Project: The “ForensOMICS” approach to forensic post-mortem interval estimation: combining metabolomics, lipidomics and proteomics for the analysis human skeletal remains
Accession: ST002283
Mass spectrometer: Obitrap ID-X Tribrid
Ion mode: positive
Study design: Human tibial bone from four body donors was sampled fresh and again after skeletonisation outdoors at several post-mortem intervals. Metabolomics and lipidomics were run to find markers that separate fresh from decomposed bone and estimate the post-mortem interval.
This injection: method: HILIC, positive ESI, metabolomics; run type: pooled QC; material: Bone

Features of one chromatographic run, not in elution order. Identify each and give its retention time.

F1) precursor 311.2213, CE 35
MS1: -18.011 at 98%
(67.0540, 302)(C5H7+) (69.0696, 190)(C5H9+) (79.0540, 293)(C6H7+) (81.0696, 409)(C6H9+) (83.0488, 95)(C5H7O+) (83.0852, 351)(C6H11+) (91.0539, 219)(C7H7+) (93.0696, 435)(C7H9+) (95.0488, 153)(C6H7O+) (95.0852, 310)(C7H11+) (97.0644, 102)(C6H9O+) (99.0802, 124)(C6H11O+) (105.0695, 193)(C8H9+) (107.0852, 334)(C8H11+) (109.1008, 160)(C8H13+) (111.0801, 699)(C7H11O+) (119.0852, 270)(C9H11+) (121.1008, 264)(C9H13+) (123.0801, 132)(C8H11O+) (125.0958, 144)(C8H13O+) (133.1008, 152)(C10H13+) (135.0802, 101)(C9H11O+) (135.1165, 112)(C10H15+) (137.0956, 197)(C9H13O+) (145.1008, 161)(C11H13+) (147.1166, 98)(C11H15+) (149.0956, 152)(C10H13O+) (159.1165, 130)(C12H15+) (163.1113, 185)(C11H15O+) (173.1322, 97) (247.2055, 160)(C17H27O+ (CH2O2 + H2O lost)) (257.1896, 110)(C18H25O+ (3 H2O lost)) (275.2001, 999)(C18H27O2+ (2 H2O lost)) (293.2107, 390)(C18H29O3+ (H2O lost)) (293.2294, 107) (311.2208, 243)(precursor)
What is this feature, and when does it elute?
The ion is C18H31O4+. Confidence 1.00. RT 2.0 min.

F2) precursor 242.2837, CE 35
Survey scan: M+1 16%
(57.0696, 215)(C4H9+) (60.0491, 6) (71.0852, 163)(C5H11+) (74.0961, 21)(C4H12N+) (124.0176, 7) (130.1585, 56)(C8H20N+) (139.1439, 6) (148.9418, 6) (168.0895, 6) (242.2837, 999)(precursor)
What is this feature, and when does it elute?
The ion is C16H36N+. Class: Organonitrogen compounds. Confidence 1.00. RT 2.3 min.

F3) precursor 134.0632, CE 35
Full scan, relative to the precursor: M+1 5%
(50.9897, 31)(H3OS+ (C5H9N lost)) (56.0492, 163)(C3H6N+ (C2H6OS lost)) (59.9900, 499)(CH2NS+ (C4H10O lost)) (63.0395, 16) (72.0806, 23)(C4H10N+ (CH2OS lost)) (78.0005, 105)(CH4NOS+ (C4H8 lost)) (82.0056, 19) (88.0212, 420)(C3H6NS+ (C2H6O lost)) (105.0240, 21) (106.0318, 267)(C3H8NOS+ (C2H4 lost)) (116.0524, 112)(C5H10NS+ (H2O lost)) (134.0630, 999)(precursor)
Annotation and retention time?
C5H12NOS+; most likely C5H11NOS as [M+H]+. No structure assigned. Confidence 0.98. RT 2.3 min.

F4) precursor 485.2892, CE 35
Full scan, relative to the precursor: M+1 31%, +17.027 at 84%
(91.0538, 160)(C7H7+) (105.0694, 43)(C8H9+) (111.0800, 23)(C7H11O+) (133.1007, 999)(C10H13+) (147.0799, 31)(C10H11O+) (149.0956, 74)(C10H13O+) (171.1010, 32)
Annotation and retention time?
C29H40O6, [M+H]+: CCCc1ccc(C2OC(C(O)CO)C3OC(c4ccc(CCC)cc4)OC(CCC)C3O2)cc1 or an isomer (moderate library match). Belongs to Benzenoids / Benzene and substituted derivatives. RT 1.7 min.

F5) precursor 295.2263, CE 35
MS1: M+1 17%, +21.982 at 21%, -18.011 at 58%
(67.0540, 373)(C5H7+) (69.0697, 326)(C5H9+) (71.0853, 114)(C5H11+) (79.0540, 310)(C6H7+) (81.0333, 470)(C5H5O+) (81.0696, 437)(C6H9+) (83.0489, 196)(C5H7O+) (83.0853, 118)(C6H11+) (91.0540, 166)(C7H7+) (93.0696, 457)(C7H9+) (95.0489, 403)(C6H7O+) (95.0853, 176)(C7H11+) (97.1009, 111)(C7H13+) (99.0801, 91)(C6H11O+) (105.0696, 240)(C8H9+) (107.0852, 324)(C8H11+) (109.0645, 97)(C7H9O+) (109.1008, 143)(C8H13+) (119.0852, 133)(C9H11+) (121.1009, 155)(C9H13+) (125.0957, 118)(C8H13O+) (133.1008, 245)(C10H13+) (135.1165, 140)(C10H15+) (147.1164, 147)(C11H15+) (149.1322, 117)(C11H17+) (151.1114, 421)(C10H15O+) (161.1321, 187)(C12H17+) (163.1477, 74)(C12H19+) (165.1269, 82)(C11H17O+) (171.1165, 80) (179.1426, 147)(C12H19O+) (231.2101, 97)(C17H27+ (CH2O2 + H2O lost)) (241.1946, 91)(C18H25+ (3 H2O lost)) (249.2206, 95)(C17H29O+ (CH2O2 lost)) (259.2054, 88)(C18H27O+ (2 H2O lost)) (277.2155, 999)(C18H29O2+ (H2O lost))
Identity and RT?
The ion is C18H31O3+. Confidence 1.00. RT 1.8 min.

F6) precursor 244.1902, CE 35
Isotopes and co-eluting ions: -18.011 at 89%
(55.0539, 230)(C4H7+) (57.0696, 402)(C4H9+) (67.0539, 98)(C5H7+) (69.0696, 150)(C5H9+) (71.0852, 484)(C5H11+) (74.0961, 135)(C4H12N+) (79.0539, 135)(C6H7+) (81.0695, 142)(C6H9+) (83.0851, 170)(C6H11+) (86.0597, 43)(C4H8NO+) (88.1117, 255)(C5H14N+) (93.0694, 128)(C7H9+) (95.0851, 153)(C7H11+) (97.0644, 51)(C6H9O+) (97.1007, 126)(C7H13+) (100.0753, 73)(C5H10NO+) (107.0851, 161)(C8H11+) (109.1008, 37) (110.0962, 66)(C7H12N+) (111.0800, 88)(C7H11O+) (114.0910, 38) (121.1008, 48)(C9H13+) (124.1117, 320)(C8H14N+) (125.0956, 57)(C8H13O+) (138.0910, 98) (139.0749, 85) (152.1066, 253) (156.1015, 263)(C8H14NO2+ (C5H12O lost)) (163.1476, 119)(C12H19+ (CH7NO3 lost)) (170.1170, 634)(C9H16NO2+ (C4H10O lost)) (180.1743, 209)(C12H22N+ (CH2O2 + H2O lost)) (181.1579, 50)(C12H21O+ (CH5NO2 lost)) (198.1848, 251)(C12H24NO+ (CH2O2 lost)) (208.1694, 35) (226.1797, 999)(C13H24NO2+ (H2O lost)) (244.1895, 44)(precursor)
Identity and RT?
C13H26NO3+; most likely C13H25NO3 as [M+H]+. No structure assigned. Class: Fatty Acyls. Confidence 0.98. RT 2.0 min.
Possible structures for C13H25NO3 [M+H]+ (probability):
  0.11 9-(butylamino)-9-oxononanoic acid, CCCCNC(=O)CCCCCCCC(=O)O
  0.11 CC(C)CNC(=O)CCCCCCCC(=O)O (in silico)
  0.78 something else

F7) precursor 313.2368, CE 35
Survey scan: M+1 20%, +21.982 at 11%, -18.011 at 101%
(67.0540, 381)(C5H7+) (69.0696, 176)(C5H9+) (71.0489, 102) (71.0853, 428)(C5H11+) (79.0540, 191)(C6H7+) (81.0696, 390)(C6H9+) (83.0489, 121)(C5H7O+) (83.0852, 176)(C6H11+) (91.0539, 120)(C7H7+) (93.0696, 305)(C7H9+) (95.0852, 267)(C7H11+) (97.0645, 106)(C6H9O+) (97.1009, 189)(C7H13+) (99.0801, 302)(C6H11O+) (105.0696, 102)(C8H9+) (107.0852, 240)(C8H11+) (109.1008, 318)(C8H13+) (119.0852, 111)(C9H11+) (121.1009, 191)(C9H13+) (125.0958, 155)(C8H13O+) (127.1114, 124)(C8H15O+) (133.1009, 136)(C10H13+) (135.1165, 210)(C10H15+) (141.1270, 914) (145.1009, 109)(C11H13+) (147.1164, 100)(C11H15+) (151.1114, 136)(C10H15O+) (153.1270, 125)(C10H17O+) (161.1321, 132)(C12H17+) (163.1114, 160)(C11H15O+) (165.1271, 89)(C11H17O+) (169.1219, 276) (189.1118, 102) (259.2053, 111)(C18H27O+ (3 H2O lost)) (277.2159, 781)(C18H29O2+ (2 H2O lost)) (295.2263, 999)(C18H31O3+ (H2O lost))
Annotation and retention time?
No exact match. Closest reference: FA 18:2;O3 ([M+H-H2O]+ 311.2217), shifted by +2.0157 (+H2). (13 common, 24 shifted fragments) Ion formula C18H33O4+. Probably two more hydrogens (a reduced form); the site is not known. The scaffold is a hypothesis. RT 1.9 min.

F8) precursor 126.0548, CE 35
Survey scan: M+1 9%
(53.0383, 73)(C4H5+ (C2H3NO2 lost)) (55.0176, 38)(C3H3O+ (C3H5NO lost)) (55.0541, 22)(C4H7+ (C2HNO2 lost)) (56.0493, 54)(C3H6N+ (C3H2O2 lost)) (56.9645, 23) (60.0580, 19) (68.9509, 24) (70.0649, 27)(C4H8N+ (C2O2 lost)) (71.0125, 68)(C3H3O2+ (C3H5N lost)) (74.8861, 21) (80.0465, 19) (80.0492, 76)(C5H6N+ (CH2O2 lost)) (81.0332, 58)(C5H5O+ (CH3NO lost)) (84.9594, 40) (98.0596, 22)(C5H8NO+ (CO lost)) (108.0440, 59)(C6H6NO+ (H2O lost)) (109.0282, 36)(C6H5O2+ (NH3 lost)) (112.9078, 22) (126.0546, 999)(precursor)
What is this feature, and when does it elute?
The ion is C6H8NO2+. Confidence 1.00. RT 0.2 min.

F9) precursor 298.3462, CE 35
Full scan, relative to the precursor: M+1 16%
(57.0696, 20)(C4H9+) (58.0649, 6)(C3H8N+) (63.0310, 6) (71.0853, 10)(C5H11+) (72.0805, 15)(C4H10N+) (74.0961, 99)(C4H12N+) (81.0696, 9) (85.1007, 7)(C6H13+) (87.0437, 17) (89.0592, 8) (103.0749, 6) (131.0697, 6) (150.1813, 5) (154.8833, 6) (233.8054, 6) (298.3462, 999)(precursor)
What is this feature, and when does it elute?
The ion is C20H44N+. Class: Organonitrogen compounds. Confidence 1.00. RT 2.2 min.

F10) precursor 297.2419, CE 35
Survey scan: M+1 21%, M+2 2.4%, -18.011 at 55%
(57.0696, 140)(C4H9+) (67.0539, 757)(C5H7+) (69.0696, 343)(C5H9+) (71.0852, 90)(C5H11+) (79.0538, 175)(C6H7+) (81.0695, 999)(C6H9+) (83.0851, 156)(C6H11+) (85.1008, 379)(C6H13+) (91.0538, 144)(C7H7+) (93.0695, 353)(C7H9+) (95.0851, 857)(C7H11+) (97.0644, 105)(C6H9O+) (97.1007, 120)(C7H13+) (99.0801, 82)(C6H11O+) (105.0694, 110)(C8H9+) (107.0851, 209)(C8H11+) (109.1007, 340)(C8H13+) (113.0956, 296)(C7H13O+) (119.0850, 74)(C9H11+) (121.1007, 293)(C9H13+) (123.1164, 263)(C9H15+) (131.0850, 118)(C10H11+) (133.1007, 247)(C10H13+) (135.1163, 151)(C10H15+) (137.1320, 140)(C10H17+) (139.1112, 84)(C9H15O+) (145.1007, 76)(C11H13+) (147.1162, 125)(C11H15+) (149.1320, 196)(C11H17+) (151.1113, 92)(C10H15O+) (159.1163, 67)(C12H15+) (167.1425, 113)(C11H19O+) (173.1318, 113) (243.2101, 148)(C18H27+ (3 H2O lost)) (261.2206, 345)(C18H29O+ (2 H2O lost)) (279.2312, 905)(C18H31O2+ (H2O lost))
Identity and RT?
The ion is C18H33O3+. Confidence 1.00. RT 2.1 min.

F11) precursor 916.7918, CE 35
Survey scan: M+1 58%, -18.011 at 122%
(93.0694, 111) (95.0850, 138) (97.1006, 50)(C7H13+) (107.0850, 83) (109.1006, 120) (121.1005, 143)(C9H13+) (131.0848, 30) (133.1006, 32) (135.1163, 112)(C10H15+) (145.1004, 33) (147.1161, 55) (149.1319, 74)(C11H17+) (163.1471, 54)(C12H19+) (173.1316, 34) (225.1770, 32) (243.2099, 180)(C18H27+) (247.2414, 48)(C18H31+) (259.1682, 59) (260.1732, 32) (261.2205, 314)(C18H29O+) (265.2523, 45)(C18H33O+) (317.2469, 72)(C21H33O2+) (339.2888, 142)(C21H39O3+) (467.4858, 31) (525.4637, 59) (597.4849, 69) (599.5013, 999)(C39H67O4+) (601.5170, 206)(C39H69O4+) (603.5330, 666)(C39H71O4+) (615.4921, 36) (617.5114, 365)(C39H69O5+) (657.5947, 35) (685.4291, 38) (817.2048, 34) (863.7459, 108)(C57H99O5+ (2 H2O + NH3 lost)) (881.7547, 633)(C57H101O6+ (H2O + NH3 lost))
Which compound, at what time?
C57H102O7, [M+NH4]+: TG 54:4;O or an isomer (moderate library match). Only the total of carbons and double bonds is known. Compound class: triacylglycerol. RT 1.6 min.

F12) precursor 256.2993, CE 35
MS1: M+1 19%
(57.0696, 40)(C4H9+) (58.0649, 11)(C3H8N+) (60.0805, 144)(C3H10N+) (71.0851, 16)(C5H11+) (85.1008, 7)(C6H13+) (89.0594, 5) (256.2993, 999)(precursor)
Identity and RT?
Formula C17H38N, ion [M]+. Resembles Trimethyltetradecylammonium (C(CCCCCCCCCCCCC)[N+](C)(C)C) but not peak for peak; possibly an isomer. Chain isomers are possible. Class: Organonitrogen compounds. RT 2.3 min.

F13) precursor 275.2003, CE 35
(57.0697, 105)(C4H9+) (67.0540, 200)(C5H7+) (79.0539, 276)(C6H7+) (81.0696, 242)(C6H9+) (91.0538, 330)(C7H7+) (93.0695, 192)(C7H9+) (95.0853, 210)(C7H11+) (105.0696, 633)(C8H9+) (107.0852, 213)(C8H11+) (119.0852, 423)(C9H11+) (121.1006, 135)(C9H13+) (131.0853, 448)(C10H11+) (133.1008, 368)(C10H13+) (145.1008, 264)(C11H13+) (147.0805, 137)(C10H11O+) (147.1167, 278)(C11H15+) (159.1164, 218)(C12H15+) (161.1321, 142)(C12H17+) (173.1324, 123)(C13H17+) (215.1777, 115)(C16H23+ (C2H4O2 lost)) (257.1907, 186) (275.2002, 999)(precursor)
Annotation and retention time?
The ion is C18H27O2+. Class: Fatty Acyls. May be an in-source fragment. Confidence 1.00. RT 1.9 min.

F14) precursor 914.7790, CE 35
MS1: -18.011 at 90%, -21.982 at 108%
(93.0696, 172)(C7H9+) (95.0852, 289)(C7H11+) (107.0852, 213)(C8H11+) (109.1008, 141)(C8H13+) (121.1007, 199)(C9H13+) (131.0848, 83)(C10H11+) (133.1005, 75)(C10H13+) (135.1165, 176)(C10H15+) (147.1166, 84)(C11H15+) (149.0445, 95)(C5H9O5+) (149.1318, 112)(C11H17+) (159.1167, 82)(C12H15+) (161.1319, 103)(C12H17+) (179.1431, 110)(C12H19O+) (217.8096, 75) (243.2104, 139)(C18H27+) (250.1022, 75) (259.1677, 85)(C17H23O2+) (259.2041, 107)(C18H27O+) (261.2206, 250)(C18H29O+) (277.2158, 278)(C18H29O2+) (279.1604, 90) (339.2889, 154)(C21H39O3+) (520.8046, 89) (534.9711, 112) (577.5181, 149)(C37H69O4+) (597.4877, 595)(C39H65O4+) (599.5042, 353) (601.5185, 566)(C39H69O4+) (603.5340, 470)(C39H71O4+) (615.4970, 793)(C39H67O5+) (617.5117, 190)(C39H69O5+) (675.0867, 84) (723.8977, 76) (861.7316, 223)(C57H97O5+ (2 H2O + NH3 lost)) (879.7402, 999)(C57H99O6+ (H2O + NH3 lost))
Identity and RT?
C57H104NO7+; most likely C57H100O7 as [M+NH4]+. No structure assigned. Class: Glycerolipids. Confidence 0.92. RT 1.7 min.

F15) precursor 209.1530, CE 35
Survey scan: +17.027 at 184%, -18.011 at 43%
(55.0540, 252)(C4H7+) (57.0697, 90)(C4H9+) (59.0364, 121) (67.0540, 620)(C5H7+) (69.0697, 144)(C5H9+) (71.0489, 61)(C4H7O+) (72.0441, 70) (79.0540, 428)(C6H7+) (81.0696, 999)(C6H9+) (83.0488, 122)(C5H7O+) (83.0853, 139)(C6H11+) (91.0539, 280)(C7H7+) (93.0696, 406)(C7H9+) (95.0487, 118)(C6H7O+) (95.0852, 762)(C7H11+) (97.0645, 196)(C6H9O+) (105.0694, 78)(C8H9+) (107.0852, 286)(C8H11+) (109.1007, 74)(C8H13+) (117.0696, 115) (121.1009, 169)(C9H13+ (C4H8O2 lost)) (131.0853, 233)(C10H11+ (C3H10O2 lost)) (145.0777, 62) (145.1009, 71)(C11H13+ (C2H8O2 lost)) (147.1167, 63)(C11H15+ (C2H6O2 lost)) (149.1325, 71)(C11H17+ (C2H4O2 lost)) (163.1477, 100)(C12H19+ (CH2O2 lost)) (173.1321, 230)(C13H17+ (2 H2O lost)) (178.7797, 64) (191.1426, 156)(C13H19O+ (H2O lost)) (200.0699, 56) (209.1532, 257)(precursor)
Identity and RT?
The ion is C13H21O2+. Confidence 1.00. RT 1.7 min.

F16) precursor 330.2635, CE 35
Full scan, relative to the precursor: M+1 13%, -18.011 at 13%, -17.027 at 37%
(67.0539, 344)(C5H7+) (69.0696, 130)(C5H9+) (71.0853, 156)(C5H11+) (79.0539, 172)(C6H7+) (81.0696, 331)(C6H9+) (83.0852, 209)(C6H11+) (91.0539, 70)(C7H7+) (93.0695, 269)(C7H9+) (95.0852, 258)(C7H11+) (97.1008, 236)(C7H13+) (98.9837, 104) (99.0800, 91)(C6H11O+) (105.0696, 94)(C8H9+) (107.0851, 244)(C8H11+) (109.1008, 183)(C8H13+) (111.0802, 72)(C7H11O+) (119.0852, 104)(C9H11+) (121.1008, 156)(C9H13+) (125.0957, 336)(C8H13O+) (133.1008, 82)(C10H13+) (135.1164, 106)(C10H15+) (139.1114, 109)(C9H15O+) (147.1165, 79)(C11H15+) (149.1321, 95)(C11H17+) (151.1113, 159)(C10H15O+) (155.1062, 85)(C9H15O2+) (161.1321, 80)(C12H17+) (163.1116, 67)(C11H15O+) (171.1012, 140)(C9H15O3+) (179.1429, 67)(C12H19O+) (189.1116, 344)(C9H17O4+) (195.1373, 68) (241.1947, 73)(C18H25+ (H11NO4 lost)) (259.2054, 155)(C18H27O+ (H9NO3 lost)) (277.2157, 999)(C18H29O2+ (2 H2O + NH3 lost)) (295.2262, 248)(C18H31O3+ (H2O + NH3 lost))
What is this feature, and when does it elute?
The ion is C18H36NO4+. Confidence 1.00. RT 1.9 min.

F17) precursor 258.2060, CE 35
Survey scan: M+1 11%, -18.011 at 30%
(55.0541, 118)(C4H7+) (57.0697, 89)(C4H9+) (58.0650, 32) (67.0540, 42) (69.0697, 90)(C5H9+) (71.0853, 993)(C5H11+) (79.0540, 127) (81.0696, 56)(C6H9+) (83.0853, 66) (86.0596, 25)(C4H8NO+) (86.0962, 88) (88.1119, 831)(C5H14N+) (91.0538, 24) (93.0697, 29)(C7H9+) (97.1009, 62)(C7H13+) (100.0754, 24) (100.1115, 25) (107.0853, 185) (114.0911, 21)(C6H12NO+) (124.1118, 357) (125.0958, 108) (135.0801, 35)(C9H11O+) (142.1225, 36)(C8H16NO+) (152.1067, 226) (153.0906, 34) (156.1377, 44)(C9H18NO+) (170.1172, 999)(C9H16NO2+ (C5H12O lost)) (184.1326, 34)(C10H18NO2+ (C4H10O lost)) (198.1848, 138)(C12H24NO+ (C2H4O2 lost)) (212.2005, 198) (240.1953, 873)(C14H26NO2+ (H2O lost)) (258.2057, 25)(precursor)
What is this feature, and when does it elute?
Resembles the [M+H]+ spectrum of 3-hydroxynonanoyl amylamine (CCCCCCC(O)CC(=O)NCCCCC, m/z 244.2271); the precursor differs by +O -H2. (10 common, 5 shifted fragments) So [M+H]+ of C14H27NO3. The link is tentative. RT 1.9 min.
